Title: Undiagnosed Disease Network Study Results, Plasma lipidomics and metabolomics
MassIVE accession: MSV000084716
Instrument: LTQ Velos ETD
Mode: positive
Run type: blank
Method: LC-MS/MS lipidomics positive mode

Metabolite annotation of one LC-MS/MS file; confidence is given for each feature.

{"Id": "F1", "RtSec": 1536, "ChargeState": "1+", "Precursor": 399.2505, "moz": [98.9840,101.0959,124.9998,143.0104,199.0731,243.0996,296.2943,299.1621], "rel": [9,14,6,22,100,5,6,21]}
C18H39O7P, [M+H]+: Tri(butoxyethyl)phosphate or an isomer (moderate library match). C(C)CCOCCOP(=O)(OCCOCCCC)OCCOCCCC. Class: Organic acids and derivatives / Organic phosphoric acids and derivatives.
Assigned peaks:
124.9998 C2H6O4P+
143.0104 C2H8O5P+
199.0731 C6H16O5P+
243.0996 C8H20O6P+
299.1621 C12H28O6P+

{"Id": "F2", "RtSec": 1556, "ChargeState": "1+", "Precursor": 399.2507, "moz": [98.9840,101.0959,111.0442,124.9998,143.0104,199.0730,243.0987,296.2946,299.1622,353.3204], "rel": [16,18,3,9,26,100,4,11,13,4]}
C18H39O7P, seen as [M+H]+; assigned to Tri(butoxyethyl)phosphate, CCCCOCCOP(=O)(OCCOCCCC)OCCOCCCC. Likely class: Organic phosphoric acids and derivatives.
Chance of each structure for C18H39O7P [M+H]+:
91% Tri(butoxyethyl)phosphate, CCCCOCCOP(=O)(OCCOCCCC)OCCOCCCC
9% none of these
Assigned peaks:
98.9840 H4O4P+
101.0959 C6H13O+ from *CCOCCCC
124.9998 C2H6O4P+
143.0104 C2H8O5P+
199.0730 C6H16O5P+
299.1622 C12H28O6P+ from *OP(=O)(OCCOCCCC)OCCOCCCC

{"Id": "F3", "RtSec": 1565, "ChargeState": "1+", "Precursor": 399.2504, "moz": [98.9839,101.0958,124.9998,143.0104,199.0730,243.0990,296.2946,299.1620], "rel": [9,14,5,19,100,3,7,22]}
[M+H]+ of C18H39O7P. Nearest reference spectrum Tri(butoxyethyl)phosphate, CCCCOCCOP(=O)(OCCOCCCC)OCCOCCCC; the fit is partial, so an isomer is as likely. Compound class: Organic phosphoric acids and derivatives.
Assigned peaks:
98.9839 H4O4P+
101.0958 C6H13O+
124.9998 C2H6O4P+
143.0104 C2H8O5P+
199.0730 C6H16O5P+
243.0990 C8H20O6P+
299.1620 C12H28O6P+

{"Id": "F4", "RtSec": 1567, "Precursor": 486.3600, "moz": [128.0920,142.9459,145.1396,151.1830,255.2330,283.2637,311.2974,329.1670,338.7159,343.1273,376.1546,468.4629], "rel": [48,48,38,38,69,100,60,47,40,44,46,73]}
Not annotated.

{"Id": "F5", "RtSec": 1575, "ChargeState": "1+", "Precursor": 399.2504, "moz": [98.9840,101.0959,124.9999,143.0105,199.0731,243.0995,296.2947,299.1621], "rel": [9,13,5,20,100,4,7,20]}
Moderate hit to Tri(butoxyethyl)phosphate, CCCCOCCOP(=O)(OCCOCCCC)OCCOCCCC; C18H39O7P as [M+H]+. The formula is firmer than the structure. Belongs to Organic acids and derivatives > Organic phosphoric acids and derivatives.
Assigned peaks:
98.9840 H4O4P+
101.0959 C6H13O+
124.9999 C2H6O4P+
143.0105 C2H8O5P+
199.0731 C6H16O5P+
243.0995 C8H20O6P+
299.1621 C12H28O6P+

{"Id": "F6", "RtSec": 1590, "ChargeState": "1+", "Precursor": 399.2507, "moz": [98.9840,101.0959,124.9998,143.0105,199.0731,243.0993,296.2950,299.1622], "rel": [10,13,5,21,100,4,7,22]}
Formula C18H39O7P, ion [M+H]+. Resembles Tri(butoxyethyl)phosphate (C(CC)COCCOP(=O)(OCCOCCCC)OCCOCCCC) but not peak for peak; possibly an isomer. (Organic acids and derivatives > Organic phosphoric acids and derivatives).
Assigned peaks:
98.9840 H4O4P+
101.0959 C6H13O+
124.9998 C2H6O4P+
143.0105 C2H8O5P+
199.0731 C6H16O5P+
243.0993 C8H20O6P+
299.1622 C12H28O6P+

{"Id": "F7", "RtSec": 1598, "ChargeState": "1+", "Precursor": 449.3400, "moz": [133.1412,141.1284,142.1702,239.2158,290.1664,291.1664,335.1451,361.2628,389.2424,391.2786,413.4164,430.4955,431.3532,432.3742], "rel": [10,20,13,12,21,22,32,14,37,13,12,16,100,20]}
Not annotated.

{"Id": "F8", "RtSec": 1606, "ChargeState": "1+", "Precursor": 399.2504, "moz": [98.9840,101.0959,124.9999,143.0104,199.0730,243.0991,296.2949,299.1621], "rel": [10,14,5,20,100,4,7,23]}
Tentative: Tri(butoxyethyl)phosphate (C18H39O7P, [M+H]+), CCCCOCCOP(=O)(OCCOCCCC)OCCOCCCC, or a close isomer. Class: Organic acids and derivatives / Organic phosphoric acids and derivatives.
Assigned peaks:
98.9840 H4O4P+
101.0959 C6H13O+
124.9999 C2H6O4P+
143.0104 C2H8O5P+
199.0730 C6H16O5P+
243.0991 C8H20O6P+
299.1621 C12H28O6P+

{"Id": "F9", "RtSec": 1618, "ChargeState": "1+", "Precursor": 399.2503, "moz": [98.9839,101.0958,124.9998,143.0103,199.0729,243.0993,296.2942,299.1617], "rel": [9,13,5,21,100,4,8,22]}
Level 3: C18H39O7P | [M+H]+ | Tri(butoxyethyl)phosphate or isomer | C(C)CCOCCOP(=O)(OCCOCCCC)OCCOCCCC. Class: Organic acids and derivatives / Organic phosphoric acids and derivatives.
Assigned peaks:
98.9839 H4O4P+
101.0958 C6H13O+
124.9998 C2H6O4P+
143.0103 C2H8O5P+
199.0729 C6H16O5P+
243.0993 C8H20O6P+
299.1617 C12H28O6P+

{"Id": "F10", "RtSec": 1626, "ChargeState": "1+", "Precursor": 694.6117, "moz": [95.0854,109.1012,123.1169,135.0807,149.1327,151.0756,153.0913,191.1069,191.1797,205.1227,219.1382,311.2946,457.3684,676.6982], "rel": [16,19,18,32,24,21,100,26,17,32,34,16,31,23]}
Ion C46H80NO3+, likely [M+NH4]+ of C46H76O3; structure open. Likely class: Prenol lipids.
Chance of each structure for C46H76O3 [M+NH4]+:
11% CCCCCCCCCCCCCCCCCC(=O)Oc1cc2c(c(C)c1C)OC(C)(CCC=C(C)CCC=C(C)CCC=C(C)C)CC2 (in silico)
89% none of these
Assigned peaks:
95.0854 C7H11+
109.1012 C8H13+
123.1169 C9H15+
135.0807 C9H11O+
149.1327 C11H17+
151.0756 C9H11O2+
153.0913 C9H13O2+
191.1069 C12H15O2+
191.1797 C14H23+
205.1227 C13H17O2+
219.1382 C14H19O2+
311.2946 C20H39O2+
457.3684 C30H49O3+

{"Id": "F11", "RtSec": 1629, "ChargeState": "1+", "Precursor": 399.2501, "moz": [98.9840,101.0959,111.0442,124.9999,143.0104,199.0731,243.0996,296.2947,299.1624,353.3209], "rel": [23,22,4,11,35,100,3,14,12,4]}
C18H39O7P, [M+H]+: Tri(butoxyethyl)phosphate or an isomer (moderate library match). CCCCOCCOP(=O)(OCCOCCCC)OCCOCCCC. Belongs to Organic acids and derivatives / Organic phosphoric acids and derivatives.
Assigned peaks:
124.9999 C2H6O4P+
143.0104 C2H8O5P+
199.0731 C6H16O5P+
243.0996 C8H20O6P+
299.1624 C12H28O6P+

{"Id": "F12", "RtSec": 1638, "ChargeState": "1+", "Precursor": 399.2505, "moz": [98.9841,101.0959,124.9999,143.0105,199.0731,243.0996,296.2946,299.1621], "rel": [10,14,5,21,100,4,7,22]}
Tentative: Tri(butoxyethyl)phosphate (C18H39O7P, [M+H]+), CCCCOCCOP(=O)(OCCOCCCC)OCCOCCCC, or a close isomer. Belongs to Organic phosphoric acids and derivatives.
Assigned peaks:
98.9841 H4O4P+
101.0959 C6H13O+
124.9999 C2H6O4P+
143.0105 C2H8O5P+
199.0731 C6H16O5P+
243.0996 C8H20O6P+
299.1621 C12H28O6P+

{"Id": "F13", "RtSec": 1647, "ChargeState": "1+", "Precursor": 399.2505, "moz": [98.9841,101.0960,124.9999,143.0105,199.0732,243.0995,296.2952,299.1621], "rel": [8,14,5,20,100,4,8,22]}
Formula C18H39O7P, ion [M+H]+. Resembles Tri(butoxyethyl)phosphate (CCCCOCCOP(=O)(OCCOCCCC)OCCOCCCC) but not peak for peak; possibly an isomer. Class: Organic acids and derivatives > Organic phosphoric acids and derivatives.
Assigned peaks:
98.9841 H4O4P+
101.0960 C6H13O+
124.9999 C2H6O4P+
143.0105 C2H8O5P+
199.0732 C6H16O5P+
243.0995 C8H20O6P+
299.1621 C12H28O6P+

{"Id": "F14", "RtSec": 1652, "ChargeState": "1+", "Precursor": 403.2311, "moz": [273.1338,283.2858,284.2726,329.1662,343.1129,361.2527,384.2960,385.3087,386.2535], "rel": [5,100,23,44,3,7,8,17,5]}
Not annotated.

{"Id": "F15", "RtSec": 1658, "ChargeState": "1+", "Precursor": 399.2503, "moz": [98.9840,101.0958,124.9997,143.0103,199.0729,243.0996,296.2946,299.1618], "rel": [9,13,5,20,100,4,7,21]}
Formula C18H39O7P, ion [M+H]+. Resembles Tri(butoxyethyl)phosphate (CCCCOCCOP(=O)(OCCOCCCC)OCCOCCCC) but not peak for peak; possibly an isomer. (Organic phosphoric acids and derivatives).
Assigned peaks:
98.9840 H4O4P+
101.0958 C6H13O+
124.9997 C2H6O4P+
143.0103 C2H8O5P+
199.0729 C6H16O5P+
243.0996 C8H20O6P+
299.1618 C12H28O6P+

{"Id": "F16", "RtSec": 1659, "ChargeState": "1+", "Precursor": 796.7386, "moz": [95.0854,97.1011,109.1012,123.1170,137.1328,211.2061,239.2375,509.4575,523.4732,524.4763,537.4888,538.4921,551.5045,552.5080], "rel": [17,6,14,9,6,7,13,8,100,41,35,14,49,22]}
triacylglycerol; TG 46:0; C49H94O6; [M+NH4]+.
Assigned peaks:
95.0854 C7H11+
97.1011 C7H13+
109.1012 C8H13+
123.1170 C9H15+
137.1328 C10H17+
211.2061 C14H27O+
239.2375 C16H31O+
509.4575 C32H61O4+
523.4732 C33H63O4+
537.4888 C34H65O4+
551.5045 C35H67O4+

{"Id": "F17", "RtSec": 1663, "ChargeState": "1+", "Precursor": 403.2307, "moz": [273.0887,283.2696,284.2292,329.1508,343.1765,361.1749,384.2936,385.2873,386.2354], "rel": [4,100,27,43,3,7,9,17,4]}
Unassigned.

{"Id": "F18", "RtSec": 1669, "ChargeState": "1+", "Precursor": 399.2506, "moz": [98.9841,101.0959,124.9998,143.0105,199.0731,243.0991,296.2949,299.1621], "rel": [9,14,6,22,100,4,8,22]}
C18H39O7P, [M+H]+: Tri(butoxyethyl)phosphate or an isomer (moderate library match). CCCCOCCOP(=O)(OCCOCCCC)OCCOCCCC. Class: Organic phosphoric acids and derivatives.
Assigned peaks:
98.9841 H4O4P+
101.0959 C6H13O+
124.9998 C2H6O4P+
143.0105 C2H8O5P+
199.0731 C6H16O5P+
243.0991 C8H20O6P+
299.1621 C12H28O6P+

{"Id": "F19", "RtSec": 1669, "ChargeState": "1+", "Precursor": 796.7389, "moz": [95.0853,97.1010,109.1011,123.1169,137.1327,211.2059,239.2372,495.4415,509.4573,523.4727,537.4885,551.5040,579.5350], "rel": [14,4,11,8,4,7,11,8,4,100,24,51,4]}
Level 3: TG 46:0 | C49H94O6 | [M+NH4]+.
Assigned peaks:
95.0853 C7H11+
97.1010 C7H13+
109.1011 C8H13+
123.1169 C9H15+
137.1327 C10H17+
211.2059 C14H27O+
239.2372 C16H31O+
495.4415 C31H59O4+
509.4573 C32H61O4+
523.4727 C33H63O4+
537.4885 C34H65O4+
551.5040 C35H67O4+

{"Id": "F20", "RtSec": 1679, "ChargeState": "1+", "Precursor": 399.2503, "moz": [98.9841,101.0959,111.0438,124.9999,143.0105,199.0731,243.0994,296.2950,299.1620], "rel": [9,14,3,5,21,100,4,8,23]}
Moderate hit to Tri(butoxyethyl)phosphate, CCCCOCCOP(=O)(OCCOCCCC)OCCOCCCC; C18H39O7P as [M+H]+. The formula is firmer than the structure. Class: Organic acids and derivatives / Organic phosphoric acids and derivatives.
Assigned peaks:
98.9841 H4O4P+
101.0959 C6H13O+
124.9999 C2H6O4P+
143.0105 C2H8O5P+
199.0731 C6H16O5P+
243.0994 C8H20O6P+
299.1620 C12H28O6P+
